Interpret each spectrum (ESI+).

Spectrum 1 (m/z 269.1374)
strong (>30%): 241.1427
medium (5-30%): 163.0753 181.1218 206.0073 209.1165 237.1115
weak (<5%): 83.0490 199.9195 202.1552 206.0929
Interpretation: No annotation. RT = 18.8 min

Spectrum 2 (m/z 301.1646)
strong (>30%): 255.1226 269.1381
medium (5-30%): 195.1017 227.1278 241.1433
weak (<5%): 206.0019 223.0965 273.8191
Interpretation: Ion C15H25O6+, likely [M+H]+ of C15H24O6; structure open. Estimated probability 0.87. RT = 19.3 min.
Annotated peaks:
223.0965 C12H15O4+ loss of C3H10O2
227.1278 C12H19O4+ loss of C3H6O2
241.1433 C13H21O4+ loss of C2H4O2
255.1226 C13H19O5+ loss of C2H6O
269.1381 C14H21O5+ loss of CH4O

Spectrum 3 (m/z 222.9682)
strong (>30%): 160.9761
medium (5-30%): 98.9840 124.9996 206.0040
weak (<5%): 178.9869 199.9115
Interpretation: Ion formula C4H10Cl2O4P+; adduct and structure open. Possibly formed in the source. Estimated probability 0.98. RT = 19.8 min

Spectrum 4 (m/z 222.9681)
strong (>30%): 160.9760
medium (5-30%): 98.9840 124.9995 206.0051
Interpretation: Ion formula C4H10Cl2O4P+; adduct and structure open. Possibly formed in the source. Estimated probability 0.98. RT = 19.8 min

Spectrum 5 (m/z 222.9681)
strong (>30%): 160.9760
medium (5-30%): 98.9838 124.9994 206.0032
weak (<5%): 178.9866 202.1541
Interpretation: Ion formula C4H10Cl2O4P+; adduct and structure open. Possibly formed in the source. Estimated probability 0.98. RT = 20.0 min

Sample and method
Listed for the study as a whole: microalgae, Cladophora, Ascophyllum nodosum, Saccorhiza polyschides
Acquired on: LTQ Orbitrap
Sample metadata: extract: ethyl acetate; material: microalgal culture extract; strain: CCAP 849-1
Data set: Exploring the Chemical Space of Seaweeds and Microalgae Using Comparative Metabolomics
